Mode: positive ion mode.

dict(spectrum=1, precursorMz=378.2484, z="1+", ions=[(129.0184, 100, "C5H5O4+"), (185.0810, 60, "C9H13O4+"), (259.1541, 13, "C13H23O5+"), (157.0133, 7, "C6H5O5+"), (111.0080, 5, "C5H3O3+"), (139.0027, 4)])
Result: Putatively Tributyl citrate (C18H32O7, [M+NH4]+): CCCCOC(=O)CC(O)(CC(=O)OCCCC)C(=O)OCCCC. It comes off at 10.5 min.

dict(spectrum=2, precursorMz=315.1954, z="1+", ions=[(315.1967, 100, "precursor"), (283.1707, 46, "C19H23O2+"), (255.1745, 22, "C18H23O+"), (259.1339, 21, "C16H19O3+"), (255.1387, 18, "C17H19O2+"), (297.1860, 13, "C20H25O2+"), (237.1638, 13, "C18H21+"), (171.1164, 13), (107.0861, 13, "C8H11+"), (223.1488, 13, "C17H19+"), (241.1593, 13, "C17H21O+"), (95.0861, 13, "C7H11+"), (283.1348, 12), (157.1016, 10, "C12H13+"), (145.1016, 10, "C11H13+"), (203.0710, 10, "C12H11O3+"), (269.1920, 10, "C19H25O+"), (105.0705, 10, "C8H9+"), (109.1020, 9, "C8H13+"), (133.1018, 9, "C10H13+"), (185.0968, 9, "C13H13O+"), (215.1443, 9, "C15H19O+"), (119.0861, 9, "C9H11+"), (159.1179, 9, "C12H15+"), (241.1236, 9, "C16H17O2+"), (187.1127, 8, "C13H15O+"), (185.1334, 8, "C14H17+"), (81.0705, 8, "C6H9+")])
Result: The ion is C20H27O3+. It comes off at 10.5 min.

dict(spectrum=3, precursorMz=349.2949, z="1+", ions=[(89.0603, 100), (133.0861, 36), (195.1228, 20, "C8H19O5+"), (85.1018, 18, "C6H13+"), (177.1123, 6), (349.2949, 6, "precursor"), (151.0966, 6, "C6H15O4+"), (107.0707, 6, "C4H11O3+"), (97.1017, 3)])
Result: The ion is C19H41O5+. It comes off at 10.6 min.

dict(spectrum=4, precursorMz=634.4522, z="1+", ions=[(89.0603, 100, "C4H9O2+"), (415.2323, 79), (133.0862, 75, "C6H13O3+"), (125.0965, 61, "C8H13O+"), (443.2648, 40), (291.2320, 40, "C19H31O2+"), (429.2485, 35), (143.0708, 35, "C7H11O3+"), (97.1018, 35, "C7H13+"), (111.0808, 34, "C7H11O+"), (121.0647, 32, "C8H9O+"), (135.0804, 29, "C9H11O+"), (203.1283, 29, "C10H19O4+"), (107.0858, 28, "C8H11+"), (247.2061, 25, "C17H27O+"), (85.1019, 24, "C6H13+"), (585.3240, 24), (149.0967, 23, "C10H13O+"), (147.0806, 21, "C10H11O+"), (83.0861, 21, "C6H11+"), (157.0863, 20, "C8H13O3+"), (165.0913, 18, "C10H13O2+"), (87.0447, 18, "C4H7O2+"), (189.1127, 16, "C9H17O4+"), (93.0706, 16, "C7H9+"), (79.0550, 14, "C6H7+"), (153.0913, 14, "C9H13O2+"), (95.0860, 13, "C7H11+")])
Result: [M+NH4]+ of C33H60O10: Nonoxynol-9, CCCCCCCCCc1ccc(OCCOCCOCCOCCOCCOCCOCCOCCOCCO)cc1, or an isomer much like it. It comes off at 10.6 min.

dict(spectrum=5, precursorMz=257.1898, z="1+", ions=[(173.1326, 100, "C13H17+"), (257.1900, 57, "precursor"), (131.0857, 52, "C10H11+"), (135.1170, 46, "C10H15+"), (133.1014, 40, "C10H13+"), (145.1013, 36, "C11H13+"), (215.1795, 27, "C16H23+"), (161.1326, 26, "C12H17+"), (105.0703, 23, "C8H9+"), (123.0807, 21, "C8H11O+"), (95.0861, 19, "C7H11+"), (201.1275, 19, "C14H17O+"), (171.1169, 17, "C13H15+"), (159.1170, 16, "C12H15+"), (107.0859, 15, "C8H11+"), (187.1483, 13, "C14H19+"), (119.0859, 13, "C9H11+"), (125.0964, 11, "C8H13O+"), (157.1013, 10, "C12H13+"), (121.1015, 10, "C9H13+"), (229.1951, 8, "C17H25+"), (173.0973, 8, "C12H13O+"), (162.1404, 8), (147.1169, 7, "C11H15+"), (199.1483, 6, "C15H19+"), (93.0705, 6, "C7H9+"), (137.0962, 6, "C9H13O+"), (187.1125, 6, "C13H15O+")])
Result: The ion is C18H25O+. It comes off at 10.7 min.

dict(spectrum=6, precursorMz=305.2685, z="1+", ions=[(89.0603, 100), (151.0969, 33, "C6H15O4+"), (133.0861, 19), (85.1018, 16, "C6H13+"), (273.1857, 8), (121.1014, 8, "C9H13+"), (95.0863, 8, "C7H11+"), (203.0898, 8), (107.0860, 7, "C8H11+"), (175.0579, 7), (287.2379, 7), (133.1016, 7, "C10H13+"), (119.0860, 7, "C9H11+"), (287.2018, 6), (109.1017, 6, "C8H13+"), (171.1173, 6), (227.1799, 6), (175.1487, 5), (231.1749, 5), (147.1173, 5, "C11H15+"), (107.0709, 5, "C4H11O3+"), (245.1342, 5), (81.0705, 5, "C6H9+"), (245.1906, 5), (145.1016, 5), (189.1276, 5), (159.1174, 5), (157.1016, 5)])
Result: C17H37O4+; most likely C17H36O4 as [M+H]+. No structure assigned. It comes off at 10.7 min.
Candidates for C17H36O4 [M+H]+, with the chance of each: 2-[2-(2-undecoxyethoxy)ethoxy]ethanol, CCCCCCCCCCCOCCOCCOCCO: 27%; none of these: 73%

dict(spectrum=7, precursorMz=546.4003, z="1+", ions=[(89.0603, 100), (133.0861, 78), (121.0651, 56, "C8H9O+"), (165.0914, 32, "C10H13O2+"), (291.2317, 29), (149.0961, 27, "C10H13O+"), (403.2344, 24, "C20H35O8+"), (135.0806, 20, "C9H11O+"), (104.1076, 18), (147.0806, 17, "C10H11O+"), (546.4029, 17, "precursor"), (529.3734, 16), (85.1016, 15, "C6H13+"), (177.1126, 14), (209.1162, 13), (247.2062, 12, "C17H27O+"), (93.0706, 10, "C7H9+"), (163.1122, 9, "C11H15O+"), (91.0549, 7, "C7H7+"), (335.2588, 7), (109.1016, 7, "C8H13+"), (105.0706, 7, "C8H9+"), (161.0958, 6, "C11H13O+"), (121.1020, 6, "C9H13+"), (145.1019, 6, "C11H13+"), (191.1072, 6, "C12H15O2+"), (81.0707, 6, "C6H9+"), (87.0446, 6, "C4H7O2+")])
Result: The ion is C29H56NO8+. It comes off at 10.7 min.

dict(spectrum=8, precursorMz=281.2111, z="1+", ions=[(249.1851, 100, "C16H25O2+"), (189.1640, 78, "C14H21+"), (81.0705, 76, "C6H9+"), (249.1277, 73), (133.1014, 71, "C10H13+"), (119.0858, 70, "C9H11+"), (95.0861, 69, "C7H11+"), (107.0860, 68, "C8H11+"), (93.0704, 64, "C7H9+"), (105.0704, 62, "C8H9+"), (161.0961, 57), (147.1171, 47, "C11H15+"), (121.1016, 47, "C9H13+"), (231.1744, 47, "C16H23O+"), (109.1016, 47, "C8H13+"), (147.0808, 46, "C10H11O+"), (281.2131, 38, "precursor"), (139.0753, 36, "C8H11O2+"), (91.0547, 34, "C7H7+"), (221.1901, 33, "C15H25O+"), (97.0653, 29, "C6H9O+"), (135.1170, 28, "C10H15+"), (79.0549, 27, "C6H7+"), (171.1175, 26), (213.1641, 26, "C16H21+"), (222.1039, 23), (221.1337, 23), (83.0860, 21, "C6H11+")])
Result: The ion is C17H29O3+. It comes off at 10.7 min.

dict(spectrum=9, precursorMz=370.2952, z="1+", ions=[(227.1279, 100, "C12H19O4+"), (121.0651, 79, "C8H9O+"), (165.0912, 58, "C10H13O2+"), (89.0603, 30), (85.1018, 21, "C6H13+"), (133.0861, 20), (93.0704, 11, "C7H9+"), (139.0755, 8, "C8H11O2+"), (209.1174, 5), (95.0496, 5, "C6H7O+"), (147.0805, 5, "C10H11O+"), (91.0547, 3), (183.1017, 3)])
Result: C21H40NO4+; most likely C21H36O4 as [M+NH4]+. No structure assigned. It comes off at 10.7 min.
Candidates for C21H36O4 [M+NH4]+, with the chance of each: CCCCCCC(C)(C)c1ccc(OCCOCCOCCO)cc1: 29%; none of these: 71%

dict(spectrum=10, precursorMz=267.1745, z="1+", ions=[(267.1743, 100, "precursor"), (211.1119, 35, "C15H15O+"), (169.1016, 11, "C13H13+"), (225.1278, 11, "C16H17O+"), (249.1642, 9, "C19H21+"), (193.1013, 7, "C15H13+"), (252.0079, 7), (183.1176, 7, "C14H15+"), (95.0860, 6, "C7H11+"), (225.1640, 5, "C17H21+"), (207.1170, 5, "C16H15+"), (109.1015, 4, "C8H13+"), (239.1789, 4), (81.0704, 4, "C6H9+"), (133.1013, 4, "C10H13+"), (107.0859, 3, "C8H11+"), (157.1013, 3, "C12H13+"), (155.0855, 3, "C12H11+"), (209.1329, 3, "C16H17+"), (197.0950, 3), (195.1158, 2), (98.9846, 2), (252.1521, 2), (93.0705, 2, "C7H9+"), (83.0859, 2, "C6H11+"), (197.1327, 2, "C15H17+"), (223.1477, 2), (137.1324, 2, "C10H17+")])
Result: The ion is C19H23O+. It comes off at 10.7 min.

dict(spectrum=11, precursorMz=271.1694, z="1+", ions=[(271.1698, 100, "precursor"), (215.1431, 26, "C15H19O+"), (211.1483, 22, "C16H19+"), (85.0290, 20, "C4H5O2+"), (187.1481, 20, "C14H19+"), (131.0860, 19, "C10H11+"), (125.0602, 18, "C7H9O2+"), (229.1588, 18, "C16H21O+"), (133.1010, 17, "C10H13+"), (145.1017, 17, "C11H13+"), (215.1079, 17, "C14H15O2+"), (173.1331, 14, "C13H17+"), (213.1270, 13), (121.0650, 13, "C8H9O+"), (119.0862, 10, "C9H11+"), (159.0811, 10, "C11H11O+"), (95.0861, 9, "C7H11+"), (253.1587, 9), (187.1124, 9, "C13H15O+"), (173.0965, 8, "C12H13O+"), (195.1169, 8, "C15H15+"), (169.1016, 8, "C13H13+"), (159.1172, 7, "C12H15+"), (81.0705, 7, "C6H9+"), (149.0598, 7, "C9H9O2+"), (147.0809, 6, "C10H11O+"), (151.0757, 6, "C9H11O2+"), (109.0652, 6, "C7H9O+")])
Result: The ion is C18H23O2+. It comes off at 10.7 min.

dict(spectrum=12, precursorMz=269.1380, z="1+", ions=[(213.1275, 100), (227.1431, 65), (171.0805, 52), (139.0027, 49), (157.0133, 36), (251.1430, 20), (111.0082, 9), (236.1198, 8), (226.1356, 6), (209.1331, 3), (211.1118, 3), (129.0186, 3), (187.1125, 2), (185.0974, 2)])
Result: No confident match or formula. It comes off at 10.8 min.

dict(spectrum=13, precursorMz=414.3210, z="1+", ions=[(271.1542, 100, "C14H23O5+"), (121.0652, 94, "C8H9O+"), (89.0603, 70), (165.0914, 61, "C10H13O2+"), (133.0861, 30), (269.1905, 25), (93.0706, 23, "C7H9+"), (95.0863, 17, "C7H11+"), (301.2159, 15), (251.1799, 15), (109.1016, 14, "C8H13+"), (105.0704, 14, "C8H9+"), (131.0858, 12, "C10H11+"), (147.0806, 11, "C10H11O+"), (397.2947, 11), (161.1328, 11, "C12H17+"), (85.1019, 10, "C6H13+"), (145.1012, 10, "C11H13+"), (177.1124, 10), (133.1015, 10, "C10H13+"), (241.1947, 10), (149.0965, 10, "C10H13O+"), (81.0705, 9, "C6H9+"), (173.1329, 9, "C13H17+"), (209.1171, 9), (91.0548, 9, "C7H7+"), (121.1014, 9, "C9H13+"), (171.1170, 9, "C13H15+")])
Result: C23H44NO5+; most likely C23H40O5 as [M+NH4]+. No structure assigned. It comes off at 10.8 min.
Candidates for C23H40O5 [M+NH4]+, with the chance of each: CCCCCCC(C)(C)c1ccc(OCCOCCOCCOCCO)cc1: 30%; none of these: 70%

dict(spectrum=14, precursorMz=273.0966, z="1+", ions=[(129.0185, 100, "C5H5O4+"), (157.0133, 19, "C6H5O5+"), (139.0028, 19), (151.0755, 12, "C9H11O2+"), (111.0083, 7, "C5H3O3+"), (95.0863, 6, "C7H11+"), (109.1017, 5, "C8H13+"), (213.1642, 4), (171.1172, 4), (255.1745, 4), (147.1171, 4), (135.0806, 3), (97.1021, 3), (133.1012, 3), (83.0863, 3), (119.0860, 3), (135.1173, 3), (185.0815, 3), (159.1173, 3), (231.1754, 3), (107.0861, 3), (157.1015, 3), (161.0978, 2), (87.0082, 2), (227.1810, 2), (185.1328, 2), (111.1180, 2), (199.1484, 2)])
Result: Best ion formula, uncertain: C12H17O7+. It comes off at 10.8 min.

dict(spectrum=15, precursorMz=512.4161, z="1+", ions=[(89.0603, 100, "C4H9O2+"), (133.0861, 54, "C6H13O3+"), (85.1018, 16, "C6H13+"), (177.1123, 16, "C8H17O4+"), (495.3893, 13, "C26H55O8+"), (327.2015, 8, "C14H31O8+"), (257.2477, 7, "C16H33O2+"), (117.0914, 5, "C6H13O2+"), (301.2738, 4), (97.1017, 4, "C7H13+"), (87.0447, 4, "C4H7O2+"), (111.1173, 3, "C8H15+"), (221.1383, 3, "C10H21O5+"), (213.2214, 3, "C14H29O+"), (283.1755, 2, "C12H27O7+"), (239.1488, 2)])
Result: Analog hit: Polidocanol | CCCCCCCCCCCCOCCOCCOCCOCCOCCOCCOCCOCCOCCO | [M+NH4]+ | delta -88.0524 | -C4H8O2. (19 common, 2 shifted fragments) That gives C26H54O8 ([M+NH4]+). The formula is firmer than the structure. It comes off at 10.8 min.

dict(spectrum=16, precursorMz=223.2058, z="1+", ions=[(223.2057, 100, "precursor"), (125.0963, 19, "C8H13O+"), (153.1275, 9, "C10H17O+"), (207.0315, 6), (209.0113, 5), (109.1014, 5, "C8H13+"), (107.0861, 4, "C8H11+"), (97.0653, 4, "C6H9O+"), (91.0583, 4), (83.0860, 3, "C6H11+"), (111.0808, 3, "C7H11O+"), (95.0859, 3, "C7H11+"), (93.0702, 2, "C7H9+"), (83.0498, 2, "C5H7O+"), (121.1016, 2, "C9H13+"), (79.0548, 2, "C6H7+"), (135.1172, 2, "C10H15+"), (81.0704, 2, "C6H9+"), (85.1019, 2, "C6H13+"), (167.1423, 2), (113.0965, 1, "C7H13O+"), (139.1120, 1, "C9H15O+"), (210.9922, 1), (97.1015, 1, "C7H13+"), (192.9799, 1), (181.1585, 1, "C12H21O+"), (89.9838, 1)])
Result: C15H27O+; most likely C15H26O as [M+H]+. No structure assigned. It comes off at 10.8 min.

dict(spectrum=17, precursorMz=394.3528, z="1+", ions=[(89.0603, 100), (195.1229, 77, "C8H19O5+"), (377.3265, 70, "C21H45O5+"), (133.0862, 63), (85.1019, 47, "C6H13+"), (394.3472, 17), (149.0235, 16), (113.0965, 15, "C7H13O+"), (103.0395, 13, "C4H7O3+"), (177.1120, 12), (151.0965, 10, "C6H15O4+"), (85.0651, 8, "C5H9O+"), (107.0705, 8, "C4H11O3+"), (313.0999, 6), (207.1751, 6, "C14H23O+"), (189.1644, 6, "C14H21+"), (109.1018, 5, "C8H13+"), (81.0706, 5, "C6H9+"), (95.0860, 4, "C7H11+"), (99.1175, 4, "C7H15+"), (97.1017, 4), (123.1172, 4), (107.0862, 3), (83.0863, 3), (163.1492, 3), (121.1019, 3), (157.1011, 3), (209.1532, 2)])
Result: C21H48NO5+; most likely C21H44O5 as [M+NH4]+. No structure assigned. It comes off at 10.8 min.
Candidates for C21H44O5 [M+NH4]+, with the chance of each: 2-[2-[2-(2-tridecoxyethoxy)ethoxy]ethoxy]ethanol, CCCCCCCCCCCCCOCCOCCOCCOCCO: 39%; 2-[2-[2-[2-(11-methyldodecoxy)ethoxy]ethoxy]ethoxy]ethanol, CC(C)CCCCCCCCCCOCCOCCOCCOCCO: 11%; CCCCCCCCCC(C)CCOCCOCCOCCOCCO (in silico): 3%; none of these: 47%

dict(spectrum=18, precursorMz=463.1306, z="1+", ions=[(299.0619, 100, "C16H13NO3S+•"), (223.0638, 63), (225.0432, 55), (91.0580, 18, "C4H11S+"), (167.0555, 18), (355.0700, 17, "C19H10F3N2O2+"), (227.0222, 16), (281.0509, 13, "C16H11NO2S+•"), (285.0096, 12), (283.0309, 10), (149.0448, 10), (297.0833, 6, "C20H10FN2+"), (359.0296, 5), (268.9789, 4), (303.0205, 3, "C15H6F3N2S+"), (266.9993, 3), (229.0024, 2)])
Result: Level 2: C23H25F3N2O5S | [M+H-2H2O]+ | CC1CN(c2ccc(OC(F)(F)F)cc2)CC(C)N1S(=O)(=O)c1cccc2c1CC(C(=O)O)C2. It comes off at 10.9 min.

dict(spectrum=19, precursorMz=429.2635, z="1+", ions=[(429.2640, 100, "precursor"), (411.2531, 62, "C26H35O4+"), (379.2272, 25, "C25H31O3+"), (361.2165, 14, "C25H29O2+"), (333.2212, 12), (397.2385, 12, "C25H33O4+"), (393.2428, 12, "C26H33O3+"), (133.1014, 10, "C10H13+"), (269.1537, 10, "C18H21O2+"), (213.1633, 10), (351.2323, 9, "C24H31O2+"), (365.2476, 8, "C25H33O2+"), (241.1587, 8), (171.1169, 7, "C13H15+"), (95.0862, 7, "C7H11+"), (357.2436, 7, "C23H33O3+"), (223.1479, 7), (215.1432, 7, "C15H19O+"), (199.1487, 7, "C15H19+"), (185.1328, 7, "C14H17+"), (119.0857, 7, "C9H11+"), (227.1433, 6, "C16H19O+"), (147.1171, 6, "C11H15+"), (211.1481, 6, "C16H19+"), (175.1116, 6, "C12H15O+"), (197.1329, 6, "C15H17+"), (207.1384, 6, "C13H19O2+"), (121.1015, 6, "C9H13+")])
Result: The ion is C26H37O5+. It comes off at 10.9 min.

dict(spectrum=20, precursorMz=273.1850, z="1+", ions=[(273.1855, 100, "precursor"), (85.0290, 26, "C4H5O2+"), (149.0598, 25, "C9H9O2+"), (105.0702, 24, "C8H9+"), (175.1486, 21, "C13H19+"), (119.0858, 17, "C9H11+"), (133.1017, 17, "C10H13+"), (217.1590, 16, "C15H21O+"), (125.0601, 14, "C7H9O2+"), (135.1174, 14, "C10H15+"), (151.0758, 13, "C9H11O2+"), (213.1643, 12, "C16H21+"), (255.1749, 11, "C18H23O+"), (109.1016, 9, "C8H13+"), (95.0861, 9, "C7H11+"), (189.1645, 8, "C14H21+"), (173.1326, 8, "C13H17+"), (231.1749, 7, "C16H23O+"), (199.1116, 7, "C14H15O+"), (111.0445, 6, "C6H7O2+"), (175.1133, 6, "C12H15O+"), (171.1170, 6, "C13H15+"), (135.0812, 6, "C9H11O+"), (159.1172, 6, "C12H15+"), (161.0965, 5, "C11H13O+"), (157.1015, 5, "C12H13+"), (121.1013, 5, "C9H13+"), (81.0706, 5, "C6H9+")])
Result: The ion is C18H25O2+. It comes off at 10.9 min.

dict(spectrum=21, precursorMz=307.2632, z="1+", ions=[(95.0861, 100, "C7H11+"), (109.1016, 86, "C8H13+"), (81.0705, 70, "C6H9+"), (123.1172, 48, "C9H15+"), (83.0862, 45, "C6H11+"), (289.2521, 42), (97.1018, 41, "C7H13+"), (107.0858, 39, "C8H11+"), (135.1170, 37, "C10H15+"), (121.1015, 36, "C9H13+"), (207.2106, 36, "C15H27+"), (149.1326, 35, "C11H17+"), (261.2574, 31), (163.1483, 30, "C12H19+"), (93.0704, 26, "C7H9+"), (159.1171, 25, "C12H15+"), (137.1320, 24), (163.1121, 24, "C11H15O+"), (307.2647, 19, "precursor"), (151.1485, 18, "C11H19+"), (145.1016, 17, "C11H13+"), (133.1018, 13, "C10H13+"), (177.1639, 13, "C13H21+"), (111.1174, 13, "C8H15+"), (191.1799, 12, "C14H23+"), (177.1281, 12, "C12H17O+"), (205.1954, 12, "C15H25+"), (105.0703, 12, "C8H9+")])
Result: The ion is C20H35O2+. It comes off at 10.9 min.

dict(spectrum=22, precursorMz=283.2056, z="1+", ions=[(283.2054, 100, "precursor"), (123.0807, 27, "C8H11O+"), (187.1119, 19, "C13H15O+"), (265.1949, 13), (95.0861, 10, "C7H11+"), (203.1436, 9, "C14H19O+"), (161.0959, 8, "C11H13O+"), (81.0705, 7, "C6H9+"), (97.0651, 7, "C6H9O+"), (107.0859, 6, "C8H11+"), (227.1424, 6), (109.1016, 5, "C8H13+"), (189.1273, 5, "C13H17O+"), (251.2001, 4), (93.0704, 4, "C7H9+"), (113.0600, 4), (133.1014, 4, "C10H13+"), (159.1169, 4, "C12H15+"), (145.1015, 3, "C11H13+"), (173.1324, 3, "C13H17+"), (83.0858, 3, "C6H11+"), (213.1287, 3, "C15H17O+"), (121.1014, 3, "C9H13+"), (171.1167, 3, "C13H15+"), (119.0859, 3, "C9H11+"), (185.1324, 3, "C14H17+"), (123.1170, 3, "C9H15+"), (173.0959, 3, "C12H13O+")])
Result: The ion is C20H27O+. It comes off at 10.9 min.

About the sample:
Source given for the study: environmental samples
Acquired on: Q Exactive
Preparation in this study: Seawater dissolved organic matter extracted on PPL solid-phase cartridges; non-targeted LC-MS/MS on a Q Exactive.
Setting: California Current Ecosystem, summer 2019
Extract: PPL solid-phase extraction
Material: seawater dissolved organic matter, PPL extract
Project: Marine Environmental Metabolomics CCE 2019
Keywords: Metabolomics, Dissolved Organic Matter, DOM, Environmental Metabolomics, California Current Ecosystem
